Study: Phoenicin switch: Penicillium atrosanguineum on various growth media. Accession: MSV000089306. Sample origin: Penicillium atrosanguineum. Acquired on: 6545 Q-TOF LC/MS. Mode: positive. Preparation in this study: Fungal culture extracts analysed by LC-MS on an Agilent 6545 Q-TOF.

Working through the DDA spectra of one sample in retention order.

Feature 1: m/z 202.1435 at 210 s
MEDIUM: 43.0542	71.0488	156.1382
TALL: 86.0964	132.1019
Ion C10H20NO3+, likely [M+H]+ of C10H19NO3; structure open. Confidence 1.00.
Peak assignments: 43.0542 C3H7+; 71.0488 C4H7O+; 86.0964 C5H12N+; 132.1019 C6H14NO2+ (loss of C4H6O); 156.1382 C9H18NO+ (loss of CH2O2)

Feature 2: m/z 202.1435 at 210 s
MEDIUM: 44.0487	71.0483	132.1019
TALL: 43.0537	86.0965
Composition C10H20NO3+; not identified further. Class: Carboxylic acids and derivatives. Confidence 1.00.
Peak assignments: 43.0537 C3H7+; 44.0487 C2H6N+; 71.0483 C4H7O+; 86.0965 C5H12N+; 132.1019 C6H14NO2+ (loss of C4H6O)

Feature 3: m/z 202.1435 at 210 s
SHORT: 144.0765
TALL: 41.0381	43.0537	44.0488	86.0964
Ion C10H20NO3+, likely [M+H]+ of C10H19NO3; structure open. Confidence 0.99.
Ranked candidates for C10H19NO3 [M+H]+: 4-methyl-2-(2-methylpropanoylamino)pentanoic acid, CC(C)CC(NC(=O)C(C)C)C(=O)O (in silico) 0.14; none of these 0.86
Peak assignments: 41.0381 C3H5+; 43.0537 C3H7+; 44.0488 C2H6N+; 86.0964 C5H12N+

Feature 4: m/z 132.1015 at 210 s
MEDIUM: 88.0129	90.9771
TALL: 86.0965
Ion C6H14NO2+, likely [M+H]+ of C6H13NO2; structure open. Confidence 1.00.
Ranked candidates for C6H13NO2 [M+H]+: Leucine, CC(C)CC(N)C(=O)O 0.34; Isoleucine, CCC(C)C(N)C(=O)O 0.04; none of these 0.62
Peak assignments: 86.0965 C5H12N+ (loss of CH2O2)

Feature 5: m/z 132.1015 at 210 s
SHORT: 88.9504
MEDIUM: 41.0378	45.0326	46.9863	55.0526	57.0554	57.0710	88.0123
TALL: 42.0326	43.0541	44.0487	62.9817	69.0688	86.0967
Ion C6H14NO2+, likely [M+H]+ of C6H13NO2; structure open. Confidence 0.99.
Ranked candidates for C6H13NO2 [M+H]+: Leucine, CC(C)CC(N)C(=O)O 0.27; Isoleucine, CCC(C)C(N)C(=O)O 0.10; none of these 0.63
Peak assignments: 41.0378 C3H5+ (loss of C3H9NO2); 43.0541 C3H7+ (loss of C3H7NO2); 44.0487 C2H6N+ (loss of C4H8O2); 45.0326 C2H5O+ (loss of C4H9NO); 69.0688 C5H9+ (loss of CH5NO2); 86.0967 C5H12N+ (loss of CH2O2)

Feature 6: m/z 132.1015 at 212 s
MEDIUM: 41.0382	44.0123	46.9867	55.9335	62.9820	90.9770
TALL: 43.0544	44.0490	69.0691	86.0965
Composition C6H14NO2+; not identified further. Confidence 1.00.
Peak assignments: 41.0382 C3H5+ (loss of C3H9NO2); 43.0544 C3H7+ (loss of C3H7NO2); 44.0123 CH2NO+ (loss of C5H12O); 44.0490 C2H6N+ (loss of C4H8O2); 69.0691 C5H9+ (loss of CH5NO2); 86.0965 C5H12N+ (loss of CH2O2)

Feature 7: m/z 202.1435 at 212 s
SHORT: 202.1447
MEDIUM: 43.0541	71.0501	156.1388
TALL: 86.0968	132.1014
Ion C10H20NO3+, likely [M+H]+ of C10H19NO3; structure open. Confidence 0.99.
Peak assignments: 43.0541 C3H7+; 71.0501 C4H7O+; 86.0968 C5H12N+; 132.1014 C6H14NO2+ (loss of C4H6O); 156.1388 C9H18NO+ (loss of CH2O2); 202.1447 precursor

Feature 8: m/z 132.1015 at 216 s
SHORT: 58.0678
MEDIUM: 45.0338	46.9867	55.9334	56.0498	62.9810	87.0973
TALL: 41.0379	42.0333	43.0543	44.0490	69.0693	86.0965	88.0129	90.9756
Composition C6H14NO2+; not identified further. Confidence 1.00. May be an in-source fragment of 7.
Peak assignments: 41.0379 C3H5+ (loss of C3H9NO2); 42.0333 C2H4N+ (loss of C4H10O2); 43.0543 C3H7+ (loss of C3H7NO2); 44.0490 C2H6N+ (loss of C4H8O2); 45.0338 C2H5O+ (loss of C4H9NO); 56.0498 C3H6N+ (loss of C3H8O2); 69.0693 C5H9+ (loss of CH5NO2); 86.0965 C5H12N+ (loss of CH2O2)

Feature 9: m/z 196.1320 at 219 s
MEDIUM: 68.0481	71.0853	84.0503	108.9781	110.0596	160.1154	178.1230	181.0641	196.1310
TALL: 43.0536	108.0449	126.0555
Composition C11H18NO2+; not identified further. Confidence 0.99.
Peak assignments: 43.0536 C3H7+; 71.0853 C5H11+; 108.0449 C6H6NO+ (loss of C5H12O); 110.0596 C6H8NO+ (loss of C5H10O); 126.0555 C6H8NO2+ (loss of C5H10); 178.1230 C11H16NO+ (loss of H2O); 196.1310 precursor

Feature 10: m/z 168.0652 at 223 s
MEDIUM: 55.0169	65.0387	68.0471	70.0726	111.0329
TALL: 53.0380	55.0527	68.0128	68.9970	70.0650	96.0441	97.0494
Ion C8H10NO3+, likely [M+H]+ of C8H9NO3; structure open. Confidence 0.94.
Ranked candidates for C8H9NO3 [M+H]+: 4-methoxy-5-(methylamino)cyclohexa-3,5-diene-1,2-dione, CNC1=CC(=O)C(=O)C=C1OC 0.07; CN(C)C1=CC(=O)C(=O)C=C1O (in silico) 0.04; 5-acetyl-1-methylpyridine-2,4-dione, CC(=O)C1=CN(C)C(=O)CC1=O 0.03; 4-(dimethylaminomethylidene)-5-oxofuran-2-carbaldehyde, CN(C)C=C1C=C(C=O)OC1=O 0.03; none of these 0.83
Peak assignments: 53.0380 C4H5+; 55.0169 C3H3O+; 65.0387 C5H5+; 68.0128 C3H2NO+; 68.9970 C3HO2+ (loss of C5H9NO); 70.0650 C4H8N+ (loss of C4H2O3); 96.0441 C5H6NO+ (loss of C3H4O2)

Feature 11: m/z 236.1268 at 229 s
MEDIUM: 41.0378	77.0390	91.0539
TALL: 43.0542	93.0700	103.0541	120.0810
Ion C13H18NO3+, likely [M+H]+ of C13H17NO3; structure open. Confidence 0.99.
Ranked candidates for C13H17NO3 [M+H]+: 2-(2-methylpropanoylamino)-3-phenylpropanoic acid, CC(C)C(=O)NC(Cc1ccccc1)C(=O)O 0.47; Phe-C4:0, CCCC(=O)NC(Cc1ccccc1)C(=O)O 0.03; none of these 0.50
Peak assignments: 41.0378 C3H5+; 43.0542 C3H7+; 77.0390 C6H5+; 91.0539 C7H7+; 93.0700 C7H9+; 103.0541 C8H7+; 120.0810 C8H10N+

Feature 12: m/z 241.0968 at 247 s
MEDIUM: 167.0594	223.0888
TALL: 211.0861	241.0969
Ion C14H13N2O2+, likely [M+H]+ of C14H12N2O2; structure open. Confidence 0.98.
Ranked candidates for C14H12N2O2 [M+H]+: 3-hydroxy-1-(9H-pyrido[3,4-b]indol-1-yl)propan-1-one, O=C(CCO)c1nccc2c1[nH]c1ccccc12 (in silico) 0.14; none of these 0.86
Peak assignments: 167.0594 C11H7N2+ (loss of C3H6O2); 211.0861 C13H11N2O+ (loss of CH2O); 241.0969 precursor

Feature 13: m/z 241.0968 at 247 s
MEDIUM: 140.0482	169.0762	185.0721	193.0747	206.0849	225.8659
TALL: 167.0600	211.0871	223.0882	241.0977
Ion C14H13N2O2+, likely [M+H]+ of C14H12N2O2; structure open. Confidence 0.99.
Ranked candidates for C14H12N2O2 [M+H]+: 3-hydroxy-1-(9H-pyrido[3,4-b]indol-1-yl)propan-1-one, O=C(CCO)c1nccc2c1[nH]c1ccccc12 (in silico) 0.19; none of these 0.81
Peak assignments: 167.0600 C11H7N2+ (loss of C3H6O2); 169.0762 C11H9N2+ (loss of C3H4O2); 185.0721 C11H9N2O+ (loss of C3H4O); 193.0747 C13H9N2+ (loss of CH4O2); 211.0871 C13H11N2O+ (loss of CH2O); 241.0977 precursor

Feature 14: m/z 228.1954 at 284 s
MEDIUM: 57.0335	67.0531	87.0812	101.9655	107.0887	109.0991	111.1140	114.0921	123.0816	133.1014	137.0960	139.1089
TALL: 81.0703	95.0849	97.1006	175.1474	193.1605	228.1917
Composition C13H26NO2+; not identified further. Confidence 1.00.
Peak assignments: 57.0335 C3H5O+; 81.0703 C6H9+; 87.0812 C5H11O+; 95.0849 C7H11+; 97.1006 C7H13+; 114.0921 C6H12NO+; 133.1014 C10H13+ (loss of C3H13NO2); 175.1474 C13H19+ (loss of 2 H2O + NH3)

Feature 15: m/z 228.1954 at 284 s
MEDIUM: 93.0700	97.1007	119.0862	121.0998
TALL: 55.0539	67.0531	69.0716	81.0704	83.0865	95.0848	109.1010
Composition C13H26NO2+; not identified further. Confidence 1.00.
Peak assignments: 55.0539 C4H7+; 81.0704 C6H9+; 83.0865 C6H11+; 93.0700 C7H9+; 95.0848 C7H11+; 97.1007 C7H13+; 109.1010 C8H13+; 119.0862 C9H11+

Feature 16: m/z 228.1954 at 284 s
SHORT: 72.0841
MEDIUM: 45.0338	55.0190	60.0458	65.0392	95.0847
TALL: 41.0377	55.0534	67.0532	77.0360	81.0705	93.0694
Composition C13H26NO2+; not identified further. Confidence 0.99.
Peak assignments: 41.0377 C3H5+; 45.0338 C2H5O+; 55.0534 C4H7+; 65.0392 C5H5+; 67.0532 C5H7+; 81.0705 C6H9+; 93.0694 C7H9+; 95.0847 C7H11+

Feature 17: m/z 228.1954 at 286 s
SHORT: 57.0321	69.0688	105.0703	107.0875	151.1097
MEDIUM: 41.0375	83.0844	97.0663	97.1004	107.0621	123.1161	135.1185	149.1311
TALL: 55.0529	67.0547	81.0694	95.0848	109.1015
Composition C13H26NO2+; not identified further. Confidence 1.00.
Peak assignments: 41.0375 C3H5+; 67.0547 C5H7+; 69.0688 C5H9+; 81.0694 C6H9+; 95.0848 C7H11+; 97.1004 C7H13+; 105.0703 C8H9+; 109.1015 C8H13+; 123.1161 C9H15+

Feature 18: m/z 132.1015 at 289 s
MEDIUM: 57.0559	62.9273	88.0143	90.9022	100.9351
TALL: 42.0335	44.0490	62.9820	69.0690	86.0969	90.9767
Ion C6H14NO2+, likely [M+H]+ of C6H13NO2; structure open. Class: Carboxylic acids and derivatives. Confidence 0.98.
Ranked candidates for C6H13NO2 [M+H]+: Isoleucine, CCC(C)C(N)C(=O)O 0.23; Leucine, CC(C)CC(N)C(=O)O 0.08; Norleucine, CCCCC(N)C(=O)O 0.04; 1-aminopentyl formate, CCCCC(N)OC=O 0.03; none of these 0.62
Peak assignments: 42.0335 C2H4N+ (loss of C4H10O2); 44.0490 C2H6N+ (loss of C4H8O2); 69.0690 C5H9+ (loss of CH5NO2); 86.0969 C5H12N+ (loss of CH2O2)

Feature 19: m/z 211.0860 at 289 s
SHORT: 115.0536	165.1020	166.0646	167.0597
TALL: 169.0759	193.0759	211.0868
[M+H]+ of C13H10N2O: 1-acetyl beta carboline, CC(=O)c1nccc2c1[nH]c1ccccc12, or an isomer much like it. Class: Harmala alkaloids. Confidence 0.92.
Ranked candidates for C13H10N2O [M+H]+: 1-acetyl beta carboline, CC(=O)c1nccc2c1[nH]c1ccccc12 0.46; none of these 0.54
Peak assignments: 115.0536 C9H7+ (loss of C4H4N2O); 166.0646 C12H8N+ (loss of CH3NO); 167.0597 C11H7N2+ (loss of C2H4O); 169.0759 C11H9N2+ (loss of C2H2O); 193.0759 C13H9N2+ (loss of H2O); 211.0868 precursor

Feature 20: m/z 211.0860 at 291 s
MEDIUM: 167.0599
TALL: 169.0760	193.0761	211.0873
[M+H]+ of C13H10N2O: 1-acetyl beta carboline, CC(=O)c1nccc2c1[nH]c1ccccc12, or an isomer much like it. Confidence 0.92.
Ranked candidates for C13H10N2O [M+H]+: 1-acetyl beta carboline, CC(=O)c1nccc2c1[nH]c1ccccc12 0.46; none of these 0.54
Peak assignments: 167.0599 C11H7N2+ (loss of C2H4O); 169.0760 C11H9N2+ (loss of C2H2O); 193.0761 C13H9N2+ (loss of H2O); 211.0873 precursor

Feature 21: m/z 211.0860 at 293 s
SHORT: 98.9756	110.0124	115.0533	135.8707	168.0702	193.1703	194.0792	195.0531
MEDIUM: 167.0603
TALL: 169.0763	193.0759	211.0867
[M+H]+ of C13H10N2O: 1-acetyl beta carboline, CC(=O)c1nccc2c1[nH]c1ccccc12, or an isomer much like it. Class: Harmala alkaloids. Confidence 0.91.
Ranked candidates for C13H10N2O [M+H]+: 1-acetyl beta carboline, CC(=O)c1nccc2c1[nH]c1ccccc12 0.46; none of these 0.54
Peak assignments: 115.0533 C9H7+ (loss of C4H4N2O); 167.0603 C11H7N2+ (loss of C2H4O); 169.0763 C11H9N2+ (loss of C2H2O); 193.0759 C13H9N2+ (loss of H2O); 211.0867 precursor

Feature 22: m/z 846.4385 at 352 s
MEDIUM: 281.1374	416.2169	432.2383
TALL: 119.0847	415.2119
Not annotated.
